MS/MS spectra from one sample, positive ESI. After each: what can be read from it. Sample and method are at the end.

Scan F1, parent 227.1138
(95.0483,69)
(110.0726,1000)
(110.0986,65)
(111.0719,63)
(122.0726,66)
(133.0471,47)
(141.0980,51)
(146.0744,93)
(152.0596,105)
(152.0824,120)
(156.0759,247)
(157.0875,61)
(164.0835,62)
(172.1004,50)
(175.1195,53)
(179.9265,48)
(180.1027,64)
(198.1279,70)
Level 3: C9H14N4O3 | [M+H]+ | Carnosine or isomer | NCCC(O)=NC(Cc1cnc[nH]1)C(=O)O. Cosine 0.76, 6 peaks. It comes off at 58 s.
Peak assignments: m/z 164.0835 C8H10N3O+ (CH5NO2 lost) | m/z 156.0759 C6H10N3O2+ (C3H5NO lost) | m/z 152.0824 C7H10N3O+ (C2H5NO2 lost)

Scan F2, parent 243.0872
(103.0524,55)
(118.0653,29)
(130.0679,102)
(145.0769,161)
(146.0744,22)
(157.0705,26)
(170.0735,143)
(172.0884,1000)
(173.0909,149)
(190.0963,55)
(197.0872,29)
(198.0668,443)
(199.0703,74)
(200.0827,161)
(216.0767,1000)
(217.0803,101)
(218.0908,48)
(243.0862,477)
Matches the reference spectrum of lumichrome. Formula C12H10N4O2, ion [M+H]+, structure c1(=O)[nH]c(=O)[nH]c2nc3cc(C)c(C)cc3nc12. Regioisomers cannot be ruled out by MS2. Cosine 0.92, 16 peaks. It comes off at 204 s.
Peak assignments: m/z 243.0862 C12H11N4O2+ (precursor) | m/z 216.0767 C11H10N3O2+ (HCN lost) | m/z 200.0827 C11H10N3O+ (HNCO lost) | m/z 198.0668 C11H8N3O+ (CH3NO lost) | m/z 172.0884 C10H10N3+ (C2HNO2 lost) | m/z 145.0769 C9H9N2+ (C3H2N2O2 lost) | m/z 118.0653 C8H8N+

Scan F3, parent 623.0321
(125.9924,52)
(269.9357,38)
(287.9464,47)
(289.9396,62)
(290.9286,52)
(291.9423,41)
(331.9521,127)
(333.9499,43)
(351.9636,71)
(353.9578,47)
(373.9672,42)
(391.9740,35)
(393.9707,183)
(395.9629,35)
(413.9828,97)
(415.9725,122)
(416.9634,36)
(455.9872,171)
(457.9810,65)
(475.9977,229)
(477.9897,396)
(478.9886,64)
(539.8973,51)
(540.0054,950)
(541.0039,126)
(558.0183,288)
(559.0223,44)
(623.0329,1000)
Unassigned. It comes off at 209 s.

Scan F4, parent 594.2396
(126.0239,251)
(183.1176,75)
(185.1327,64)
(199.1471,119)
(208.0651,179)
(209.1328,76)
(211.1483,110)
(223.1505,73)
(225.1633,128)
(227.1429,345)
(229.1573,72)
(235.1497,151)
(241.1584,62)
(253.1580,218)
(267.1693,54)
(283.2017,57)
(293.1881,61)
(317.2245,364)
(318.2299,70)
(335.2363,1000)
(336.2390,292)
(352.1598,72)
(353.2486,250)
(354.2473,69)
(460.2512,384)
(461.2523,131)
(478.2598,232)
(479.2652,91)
Ion formula C26H44NO10S2+; adduct and structure open. It comes off at 210 s.
Peak assignments: m/z 335.2363 C24H31O+ | m/z 317.2245 C24H29+ | m/z 293.1881 C21H25O+ | m/z 253.1580 C18H21O+ | m/z 241.1584 C17H21O+ | m/z 229.1573 C16H21O+ | m/z 227.1429 C16H19O+ | m/z 225.1633 C17H21+ | m/z 211.1483 C16H19+ | m/z 209.1328 C16H17+ | m/z 208.0651 C7H14NO4S+ | m/z 199.1471 C15H19+ | m/z 185.1327 C14H17+ | m/z 183.1176 C14H15+ | m/z 126.0239 C2H8NO3S+

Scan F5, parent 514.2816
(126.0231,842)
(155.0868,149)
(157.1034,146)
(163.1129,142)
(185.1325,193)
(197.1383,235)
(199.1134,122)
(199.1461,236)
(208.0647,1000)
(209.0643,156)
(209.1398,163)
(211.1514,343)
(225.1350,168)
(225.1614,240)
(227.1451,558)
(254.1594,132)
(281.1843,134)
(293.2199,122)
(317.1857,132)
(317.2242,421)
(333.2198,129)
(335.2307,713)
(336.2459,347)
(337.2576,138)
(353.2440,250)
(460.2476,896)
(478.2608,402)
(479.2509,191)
Ion formula C26H44NO7S+; adduct and structure open. It comes off at 214 s.
Peak assignments: m/z 479.2509 C26H39O6S+ (H2O + NH3 lost) | m/z 478.2608 C26H40NO5S+ (2 H2O lost) | m/z 460.2476 C26H38NO4S+ (3 H2O lost) | m/z 353.2440 C24H33O2+ | m/z 333.2198 C24H29O+ | m/z 317.2242 C24H29+ | m/z 225.1614 C17H21+ | m/z 225.1350 C9H21O6+ | m/z 211.1514 C13H23S+ | m/z 209.1398 C9H21O5+ | m/z 208.0647 C7H14NO4S+ | m/z 199.1461 C15H19+ | m/z 197.1383 C12H21S+ | m/z 185.1325 C14H17+ | m/z 163.1129 C11H15O+ | m/z 157.1034 C9H17S+ | m/z 155.0868 C12H11+ | m/z 126.0231 C2H8NO3S+
Structure candidates for C26H43NO7S [M+H]+, most likely first: 7-oxo-taurodeoxycholate, CC(CCC(=O)NCCS(=O)(=O)O)C1CCC2C3C(=O)CC4CC(O)CCC4(C)C3CC(O)C12C 0.14 | something else 0.86

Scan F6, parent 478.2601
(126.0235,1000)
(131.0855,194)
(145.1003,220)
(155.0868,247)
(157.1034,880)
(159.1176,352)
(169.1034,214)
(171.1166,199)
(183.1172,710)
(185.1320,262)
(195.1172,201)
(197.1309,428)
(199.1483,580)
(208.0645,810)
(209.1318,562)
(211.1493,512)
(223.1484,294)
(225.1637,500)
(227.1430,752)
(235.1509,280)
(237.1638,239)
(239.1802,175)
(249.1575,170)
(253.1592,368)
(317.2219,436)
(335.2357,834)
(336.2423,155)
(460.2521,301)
Ion formula C26H40NO5S+; adduct and structure open. Class: Steroids and steroid derivatives. It comes off at 217 s.
Peak assignments: m/z 460.2521 C26H38NO4S+ (H2O lost) | m/z 335.2357 C24H31O+ | m/z 237.1638 C18H21+ | m/z 227.1430 C16H19O+ | m/z 225.1637 C17H21+ | m/z 223.1484 C17H19+ | m/z 209.1318 C16H17+ | m/z 208.0645 C7H14NO4S+ | m/z 199.1483 C15H19+ | m/z 197.1309 C15H17+ | m/z 195.1172 C15H15+ | m/z 185.1320 C14H17+ | m/z 183.1172 C14H15+ | m/z 171.1166 C13H15+ | m/z 169.1034 C10H17S+ | m/z 159.1176 C12H15+ | m/z 157.1034 C9H17S+ | m/z 155.0868 C12H11+ | m/z 145.1003 C11H13+ | m/z 131.0855 C10H11+ | m/z 126.0235 C2H8NO3S+

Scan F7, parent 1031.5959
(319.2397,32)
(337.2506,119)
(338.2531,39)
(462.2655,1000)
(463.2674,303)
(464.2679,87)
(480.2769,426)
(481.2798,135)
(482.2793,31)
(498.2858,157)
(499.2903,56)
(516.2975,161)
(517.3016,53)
Ion formula C52H91N2O14S2+; adduct and structure open. Class: Steroids and steroid derivatives. It comes off at 225 s.
Structure candidates for C26H45NO7S [2M+H]+, most likely first: Taurocholic acid, CC(CCC(=O)NCCS(=O)(=O)O)C1CCC2C3C(O)CC4CC(O)CCC4(C)C3CC(O)C12C 0.30 | CC1CC(O)CC2CC(O)C3C(CC(O)C4(C)C(C(C)CCC(=O)NCCS(=O)(=O)O)CCC34)C12 0.03 | something else 0.67

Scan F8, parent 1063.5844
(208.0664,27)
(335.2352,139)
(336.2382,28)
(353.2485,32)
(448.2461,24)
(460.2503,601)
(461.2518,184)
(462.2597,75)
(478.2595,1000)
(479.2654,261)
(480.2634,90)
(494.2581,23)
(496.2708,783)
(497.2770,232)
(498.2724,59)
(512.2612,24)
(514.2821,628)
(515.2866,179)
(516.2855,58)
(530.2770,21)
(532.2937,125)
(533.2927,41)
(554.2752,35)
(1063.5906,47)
Ion formula C52H91N2O16S2+; adduct and structure open. It comes off at 227 s.

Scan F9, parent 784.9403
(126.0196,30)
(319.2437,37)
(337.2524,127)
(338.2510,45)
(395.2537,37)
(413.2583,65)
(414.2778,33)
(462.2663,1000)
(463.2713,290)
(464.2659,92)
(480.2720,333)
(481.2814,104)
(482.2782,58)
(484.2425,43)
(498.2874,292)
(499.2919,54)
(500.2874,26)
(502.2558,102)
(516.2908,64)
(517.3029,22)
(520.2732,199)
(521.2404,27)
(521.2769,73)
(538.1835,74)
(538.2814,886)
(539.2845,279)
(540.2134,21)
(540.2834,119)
No annotation. It comes off at 240 s.

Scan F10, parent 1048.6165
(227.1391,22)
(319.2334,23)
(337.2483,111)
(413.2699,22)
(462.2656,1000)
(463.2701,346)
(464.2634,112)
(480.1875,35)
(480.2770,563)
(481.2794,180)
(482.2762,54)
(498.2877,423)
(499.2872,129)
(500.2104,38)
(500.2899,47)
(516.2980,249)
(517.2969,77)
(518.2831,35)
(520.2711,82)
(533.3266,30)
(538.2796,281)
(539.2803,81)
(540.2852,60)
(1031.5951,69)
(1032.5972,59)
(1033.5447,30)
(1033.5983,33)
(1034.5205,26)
Ion formula C52H94N3O14S2+; adduct and structure open. Another ion of the same compound would help confirm this. It comes off at 255 s.
Peak assignments: m/z 1031.5951 C52H91N2O14S2+ (NH3 lost)

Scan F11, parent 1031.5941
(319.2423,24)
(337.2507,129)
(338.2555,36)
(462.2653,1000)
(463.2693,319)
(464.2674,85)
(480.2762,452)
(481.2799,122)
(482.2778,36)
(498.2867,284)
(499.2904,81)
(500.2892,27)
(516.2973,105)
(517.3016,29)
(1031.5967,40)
Ion formula C52H91N2O14S2+; adduct and structure open. It comes off at 259 s.
Structure candidates for C26H45NO7S [2M+H]+, most likely first: Taurocholic acid, CC(CCC(=O)NCCS(=O)(=O)O)C1CCC2C3C(O)CC4CC(O)CCC4(C)C3CC(O)C12C 0.30 | CC1CC(O)CC2CC(O)C3C(CC(O)C4(C)C(C(C)CCC(=O)NCCS(=O)(=O)O)CCC34)C12 0.03 | something else 0.67

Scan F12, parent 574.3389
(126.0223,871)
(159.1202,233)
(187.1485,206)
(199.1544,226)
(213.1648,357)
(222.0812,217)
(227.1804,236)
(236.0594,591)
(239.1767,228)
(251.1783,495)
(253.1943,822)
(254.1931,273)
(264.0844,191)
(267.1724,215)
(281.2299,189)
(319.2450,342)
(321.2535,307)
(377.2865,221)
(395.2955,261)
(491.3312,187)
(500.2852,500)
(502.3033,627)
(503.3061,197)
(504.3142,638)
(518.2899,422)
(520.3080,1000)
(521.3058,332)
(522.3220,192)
C29H51NO8S, [M+H]+: CC(CCC(O)C(C)C(=O)NCCS(=O)(=O)O)C1CCC2C3C(O)CC4CC(O)CCC4(C)C3CC(O)C12C or an isomer (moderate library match). It comes off at 272 s.
Peak assignments: m/z 520.3080 C29H46NO5S+ (3 H2O lost) | m/z 502.3033 C29H44NO4S+ (H8O4 lost) | m/z 267.1724 C19H23O+ | m/z 253.1943 C19H25+ | m/z 236.0594 C8H14NO5S+ | m/z 187.1485 C14H19+ | m/z 159.1202 C9H19S+ | m/z 126.0223 C2H8NO3S+

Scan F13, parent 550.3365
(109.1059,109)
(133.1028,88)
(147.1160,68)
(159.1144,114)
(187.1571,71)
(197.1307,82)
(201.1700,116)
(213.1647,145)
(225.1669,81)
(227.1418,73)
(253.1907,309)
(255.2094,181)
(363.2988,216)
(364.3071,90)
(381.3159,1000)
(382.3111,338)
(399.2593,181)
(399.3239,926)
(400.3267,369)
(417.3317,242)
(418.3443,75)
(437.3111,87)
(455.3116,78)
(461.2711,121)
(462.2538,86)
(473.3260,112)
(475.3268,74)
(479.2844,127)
Ion formula C27H52NO8S+; adduct and structure open. Class: Steroids and steroid derivatives. It comes off at 292 s.
Peak assignments: m/z 479.2844 C27H43O5S+ (H9NO3 lost) | m/z 475.3268 C25H47O8+ (C2H5NS lost) | m/z 473.3260 C26H49O5S+ (CH3NO3 lost) | m/z 462.2538 C22H40NO7S+ (C5H12O lost) | m/z 461.2711 C27H41O4S+ (H11NO4 lost) | m/z 381.3159 C24H45OS+ | m/z 255.2094 C19H27+ | m/z 227.1418 C16H19O+ | m/z 225.1669 C14H25S+ | m/z 213.1647 C16H21+ | m/z 197.1307 C15H17+ | m/z 147.1160 C11H15+

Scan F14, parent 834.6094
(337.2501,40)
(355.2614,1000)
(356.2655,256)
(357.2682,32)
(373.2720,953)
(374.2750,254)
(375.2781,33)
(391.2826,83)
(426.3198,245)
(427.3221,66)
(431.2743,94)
Ion formula C48H84NO10+; adduct and structure open. Class: Steroids and steroid derivatives. It comes off at 297 s.
Peak assignments: m/z 431.2743 C33H35+ | m/z 391.2826 C24H39O4+ | m/z 373.2720 C24H37O3+ | m/z 355.2614 C24H35O2+ | m/z 337.2501 C24H33O+

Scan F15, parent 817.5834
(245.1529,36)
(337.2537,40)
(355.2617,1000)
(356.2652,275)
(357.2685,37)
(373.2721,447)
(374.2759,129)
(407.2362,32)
Ion formula C48H81O10+; adduct and structure open. It comes off at 298 s.
Peak assignments: m/z 373.2721 C24H37O3+ | m/z 355.2617 C24H35O2+

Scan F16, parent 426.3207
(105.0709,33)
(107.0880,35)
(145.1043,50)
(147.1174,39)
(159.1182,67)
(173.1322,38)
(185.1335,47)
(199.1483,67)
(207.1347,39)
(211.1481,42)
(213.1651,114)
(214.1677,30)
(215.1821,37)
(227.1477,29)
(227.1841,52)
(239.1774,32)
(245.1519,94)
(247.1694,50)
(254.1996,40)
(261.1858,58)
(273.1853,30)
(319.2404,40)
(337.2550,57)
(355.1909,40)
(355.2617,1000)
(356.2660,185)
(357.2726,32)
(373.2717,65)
Level 3: C24H40O5 | [M+NH4]+ | cholic acid or isomer | CC(CCC(=O)O)C1CCC2C3C(O)CC4CC(O)CCC4(C)C3CC(O)C12C. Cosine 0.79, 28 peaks. Co-elutes with F14, which gives this ion as a fragment: possibly formed in the source. It comes off at 299 s.
Peak assignments: m/z 373.2717 C24H37O3+ (2 H2O + NH3 lost) | m/z 355.2617 C24H35O2+ (H9NO3 lost) | m/z 337.2550 C24H33O+ (H11NO4 lost) | m/z 215.1821 C16H23+ | m/z 213.1651 C16H21+ | m/z 211.1481 C16H19+ | m/z 199.1483 C15H19+ | m/z 185.1335 C14H17+ | m/z 173.1322 C13H17+ | m/z 159.1182 C12H15+ | m/z 147.1174 C11H15+ | m/z 105.0709 C8H9+

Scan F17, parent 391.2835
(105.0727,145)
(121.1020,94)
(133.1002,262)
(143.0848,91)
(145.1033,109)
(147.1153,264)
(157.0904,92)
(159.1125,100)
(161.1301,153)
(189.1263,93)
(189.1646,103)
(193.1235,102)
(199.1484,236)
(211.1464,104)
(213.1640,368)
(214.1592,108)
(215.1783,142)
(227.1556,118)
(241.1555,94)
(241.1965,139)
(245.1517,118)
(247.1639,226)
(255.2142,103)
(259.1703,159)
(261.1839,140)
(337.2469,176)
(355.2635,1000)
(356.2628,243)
Ion formula C24H39O4+; adduct and structure open. It comes off at 300 s.
Peak assignments: m/z 355.2635 C24H35O2+ (2 H2O lost) | m/z 261.1839 C17H25O2+ | m/z 259.1703 C17H23O2+ | m/z 245.1517 C16H21O2+ | m/z 241.1965 C18H25+ | m/z 215.1783 C16H23+ | m/z 213.1640 C16H21+ | m/z 211.1464 C16H19+ | m/z 199.1484 C15H19+ | m/z 193.1235 C12H17O2+ | m/z 189.1646 C14H21+ | m/z 189.1263 C13H17O+ | m/z 147.1153 C11H15+ | m/z 143.0848 C11H11+ | m/z 133.1002 C10H13+ | m/z 121.1020 C9H13+

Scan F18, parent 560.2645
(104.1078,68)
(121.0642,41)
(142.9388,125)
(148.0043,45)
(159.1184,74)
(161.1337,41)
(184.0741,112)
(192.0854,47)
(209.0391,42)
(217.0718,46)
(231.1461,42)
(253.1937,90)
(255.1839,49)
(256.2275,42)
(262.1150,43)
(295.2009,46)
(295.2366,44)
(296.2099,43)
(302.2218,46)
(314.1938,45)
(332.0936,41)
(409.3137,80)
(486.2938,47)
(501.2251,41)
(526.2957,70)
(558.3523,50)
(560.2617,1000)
Not annotated. It comes off at 321 s.

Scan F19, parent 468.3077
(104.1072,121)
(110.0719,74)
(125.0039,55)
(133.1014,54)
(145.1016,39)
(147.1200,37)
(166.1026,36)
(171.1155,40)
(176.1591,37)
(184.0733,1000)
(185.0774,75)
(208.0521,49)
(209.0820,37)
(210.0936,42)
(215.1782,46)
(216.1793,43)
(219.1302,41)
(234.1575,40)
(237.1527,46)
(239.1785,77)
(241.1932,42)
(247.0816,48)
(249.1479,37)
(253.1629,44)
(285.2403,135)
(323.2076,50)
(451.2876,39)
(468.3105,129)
Level 3: LPC 14:0 | C22H46NO7P | [M+H]+. The spectrum gives chain length, not branching or attachment site. It comes off at 325 s.
Peak assignments: m/z 468.3105 C22H47NO7P+ (precursor) | m/z 285.2403 C17H33O3+ | m/z 241.1932 C18H25+ | m/z 215.1782 C16H23+ | m/z 184.0733 C5H15NO4P+ | m/z 171.1155 C13H15+ | m/z 133.1014 C10H13+ | m/z 104.1072 C5H14NO+

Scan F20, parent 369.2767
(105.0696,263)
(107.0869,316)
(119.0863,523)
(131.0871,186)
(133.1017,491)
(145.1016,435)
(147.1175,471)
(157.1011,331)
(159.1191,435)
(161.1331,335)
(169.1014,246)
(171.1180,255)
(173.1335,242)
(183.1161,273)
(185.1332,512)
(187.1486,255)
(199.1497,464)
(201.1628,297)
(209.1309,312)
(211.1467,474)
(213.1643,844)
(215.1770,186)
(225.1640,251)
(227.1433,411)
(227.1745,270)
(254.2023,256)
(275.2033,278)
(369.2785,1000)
Ion formula C25H37O2+; adduct and structure open. Class: Steroids and steroid derivatives. It comes off at 336 s.
Peak assignments: m/z 369.2785 C25H37O2+ (precursor) | m/z 275.2033 C18H27O2+ (C7H10 lost) | m/z 227.1433 C16H19O+ | m/z 225.1640 C17H21+ | m/z 213.1643 C16H21+ | m/z 211.1467 C16H19+ | m/z 209.1309 C16H17+ | m/z 201.1628 C15H21+ | m/z 199.1497 C15H19+ | m/z 187.1486 C14H19+ | m/z 185.1332 C14H17+ | m/z 183.1161 C14H15+ | m/z 173.1335 C13H17+ | m/z 171.1180 C13H15+ | m/z 169.1014 C13H13+ | m/z 161.1331 C12H17+ | m/z 157.1011 C12H13+ | m/z 147.1175 C11H15+ | m/z 145.1016 C11H13+ | m/z 133.1017 C10H13+ | m/z 131.0871 C10H11+ | m/z 119.0863 C9H11+ | m/z 107.0869 C8H11+ | m/z 105.0696 C8H9+

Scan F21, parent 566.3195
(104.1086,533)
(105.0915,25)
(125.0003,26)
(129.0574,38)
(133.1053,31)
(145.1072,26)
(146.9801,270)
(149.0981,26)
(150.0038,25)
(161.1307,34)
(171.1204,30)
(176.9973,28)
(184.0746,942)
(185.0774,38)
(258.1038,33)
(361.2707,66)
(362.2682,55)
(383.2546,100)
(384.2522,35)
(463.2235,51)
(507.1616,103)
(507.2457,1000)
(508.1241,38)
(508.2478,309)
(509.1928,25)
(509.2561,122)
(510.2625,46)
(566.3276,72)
Ion formula C28H50NNaO7P+; adduct and structure open. It comes off at 346 s.
Peak assignments: m/z 566.3276 C28H50NNaO7P+ (precursor) | m/z 510.2625 C24H42NNaO7P+ (C4H8 lost) | m/z 507.2457 C25H41NaO7P+ (C3H9N lost) | m/z 463.2235 C23H37NaO6P+ | m/z 104.1086 C5H14NO+

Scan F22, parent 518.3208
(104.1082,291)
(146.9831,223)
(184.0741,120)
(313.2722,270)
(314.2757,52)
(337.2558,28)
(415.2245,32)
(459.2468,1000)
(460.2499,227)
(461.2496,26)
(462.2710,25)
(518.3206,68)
Lipid LPC 16:0 (C24H50NO7P, [M+Na]+); chains and positions are not fixed. It comes off at 353 s.
Peak assignments: m/z 518.3206 C24H50NNaO7P+ (precursor) | m/z 459.2468 C21H41NaO7P+ (C3H9N lost) | m/z 313.2722 C19H37O3+ | m/z 104.1082 C5H14NO+

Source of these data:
Source given for the study: animalia
MS platform: maXis
Preparation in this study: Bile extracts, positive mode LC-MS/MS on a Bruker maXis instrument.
Method: positive mode LC-MS/MS, maXis
Material: bile
Study: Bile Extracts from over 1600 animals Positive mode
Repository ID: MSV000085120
